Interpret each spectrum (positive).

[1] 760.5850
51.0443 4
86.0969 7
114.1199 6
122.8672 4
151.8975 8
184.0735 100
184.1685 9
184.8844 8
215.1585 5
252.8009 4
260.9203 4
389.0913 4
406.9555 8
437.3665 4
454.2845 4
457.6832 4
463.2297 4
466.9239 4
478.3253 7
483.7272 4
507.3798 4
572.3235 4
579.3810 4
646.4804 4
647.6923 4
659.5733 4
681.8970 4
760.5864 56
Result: Lipid: PC 34:1 (C42H82NO8P, [M+H]+). Sum composition; the individual chains are not resolved. RT = 355 s.
Peaks:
- 760.5864: C42H83NO8P+ (precursor)
- 659.5733: C39H80O5P+
- 478.3253: C24H49NO6P+
- 184.1685: C11H22NO+
- 184.0735: C5H15NO4P+
- 86.0969: C5H12N+

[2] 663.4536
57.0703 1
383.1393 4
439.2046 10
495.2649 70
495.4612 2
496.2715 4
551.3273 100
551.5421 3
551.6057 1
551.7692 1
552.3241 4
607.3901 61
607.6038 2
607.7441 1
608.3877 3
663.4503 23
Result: [M+H]+ of Tris(2,4-di-tert-butylphenyl)phosphate (C42H63O4P); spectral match. CC(C)(C)c1ccc(OP(=O)(Oc2ccc(C(C)(C)C)cc2C(C)(C)C)Oc2ccc(C(C)(C)C)cc2C(C)(C)C)c(C(C)(C)C)c1. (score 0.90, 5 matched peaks). RT = 361 s.
Peaks:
- 663.4503: C42H64O4P+ (precursor)
- 607.3901: C38H56O4P+
- 551.3273: C34H48O4P+
- 495.2649: C30H40O4P+
- 383.1393: C22H24O4P+

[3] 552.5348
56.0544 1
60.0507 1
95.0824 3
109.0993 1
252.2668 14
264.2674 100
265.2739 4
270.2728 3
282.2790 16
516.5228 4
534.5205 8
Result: Level 3: Cer 18:1;O2/17:0 | C35H69NO3 | [M+H]+. Double-bond positions are not determined. RT = 364 s.
Peaks:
- 534.5205: C35H68NO2+
- 282.2790: C18H36NO+
- 264.2674: C18H34N+
- 252.2668: C17H34N+

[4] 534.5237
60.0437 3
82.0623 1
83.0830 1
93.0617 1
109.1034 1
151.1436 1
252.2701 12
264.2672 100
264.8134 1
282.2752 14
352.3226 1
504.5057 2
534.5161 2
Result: Level 3: Cer 18:1;O2/17:0 | C35H69NO3 | [M+H-H2O]+. Double-bond positions are not determined. RT = 364 s.
Peaks:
- 534.5161: C35H68NO2+ (precursor)
- 264.2672: C18H34N+

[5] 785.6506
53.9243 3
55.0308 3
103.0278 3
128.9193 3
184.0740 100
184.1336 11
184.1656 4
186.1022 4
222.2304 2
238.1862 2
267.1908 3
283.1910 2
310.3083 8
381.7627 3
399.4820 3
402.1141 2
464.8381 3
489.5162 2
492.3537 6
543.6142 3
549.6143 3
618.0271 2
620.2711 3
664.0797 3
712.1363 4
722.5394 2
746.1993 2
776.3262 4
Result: Level 3: SM 40:2;O2 | C45H89N2O6P | [M+H]+. RT = 388 s.
Peaks:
- 310.3083: C20H40NO+
- 184.0740: C12H10NO+

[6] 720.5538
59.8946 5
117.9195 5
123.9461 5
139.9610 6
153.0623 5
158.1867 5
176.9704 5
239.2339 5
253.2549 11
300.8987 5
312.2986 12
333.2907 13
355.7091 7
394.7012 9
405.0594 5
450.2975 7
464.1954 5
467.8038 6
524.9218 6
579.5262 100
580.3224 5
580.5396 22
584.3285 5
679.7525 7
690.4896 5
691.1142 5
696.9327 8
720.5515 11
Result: The ion is C39H79NO8P+. Confidence 1.00. RT = 397 s.
Peaks:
- 720.5515: C39H79NO8P+ (precursor)
- 450.2975: C22H45NO6P+

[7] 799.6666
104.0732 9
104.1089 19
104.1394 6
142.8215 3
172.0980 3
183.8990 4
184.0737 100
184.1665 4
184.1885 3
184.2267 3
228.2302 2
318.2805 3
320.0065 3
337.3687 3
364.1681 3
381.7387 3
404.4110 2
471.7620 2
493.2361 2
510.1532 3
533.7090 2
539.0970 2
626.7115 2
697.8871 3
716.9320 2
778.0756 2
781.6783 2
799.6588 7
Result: sphingomyelin; SM 41:2;O2; C46H91N2O6P; [M+H]+. RT = 400 s.
Peaks:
- 799.6588: C46H92N2O6P+ (precursor)
- 184.0737: C5H15NO4P+

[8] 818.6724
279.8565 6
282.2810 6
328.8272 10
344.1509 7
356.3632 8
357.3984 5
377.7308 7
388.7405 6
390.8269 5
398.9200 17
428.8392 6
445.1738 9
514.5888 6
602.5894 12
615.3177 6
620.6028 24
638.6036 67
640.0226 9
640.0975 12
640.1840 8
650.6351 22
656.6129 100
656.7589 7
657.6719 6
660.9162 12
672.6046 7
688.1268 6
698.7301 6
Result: Ion C46H92NO10+, likely [M+H]+ of C46H91NO10; structure open. Confidence 0.98. RT = 402 s.
Peaks:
- 656.6129: C40H82NO5+
- 638.6036: C40H80NO4+

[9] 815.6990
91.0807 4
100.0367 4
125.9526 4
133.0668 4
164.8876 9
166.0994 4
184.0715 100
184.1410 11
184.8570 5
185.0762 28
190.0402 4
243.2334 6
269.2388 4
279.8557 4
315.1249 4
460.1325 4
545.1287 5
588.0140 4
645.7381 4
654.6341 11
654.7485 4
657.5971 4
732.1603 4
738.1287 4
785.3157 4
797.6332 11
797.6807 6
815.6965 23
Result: sphingomyelin; SM 42:1;O2; C47H95N2O6P; [M+H]+. RT = 430 s.
Peaks:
- 815.6965: C47H96N2O6P+ (precursor)
- 184.0715: C5H15NO4P+

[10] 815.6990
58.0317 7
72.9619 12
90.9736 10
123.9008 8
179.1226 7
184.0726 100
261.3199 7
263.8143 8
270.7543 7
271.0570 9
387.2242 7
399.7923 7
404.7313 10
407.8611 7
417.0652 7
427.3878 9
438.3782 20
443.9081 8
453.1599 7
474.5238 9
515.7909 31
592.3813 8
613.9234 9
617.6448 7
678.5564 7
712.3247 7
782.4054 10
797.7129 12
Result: [M+H]+ of SM 42:1;O2, C47H95N2O6P (rule-based lipid annotation). RT = 473 s.
Peaks:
- 427.3878: C25H51N2O3+
- 184.0726: C5H15NO4P+

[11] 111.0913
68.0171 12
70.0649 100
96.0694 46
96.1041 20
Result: The ion is C6H11N2+. Confidence 0.98. RT = 525 s.
Peaks:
- 70.0649: C4H8N+

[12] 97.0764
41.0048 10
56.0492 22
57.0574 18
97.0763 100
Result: The ion is C5H9N2+. Confidence 0.98. RT = 533 s.
Peaks:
- 97.0763: C5H9N2+ (precursor)
- 56.0492: C3H6N+

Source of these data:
Preparation in this study: Urine frozen at -80 C; analysed by Q-TOF LC-MS/MS in positive mode; pooled group samples injected at two volumes.
Run type: pooled QC
Method: Q-TOF LC-MS/MS positive mode
Title: Metabolomics Workbench ST000329 - GNPS - Minimal change disease and focal segmental sclerosis in urine
Repository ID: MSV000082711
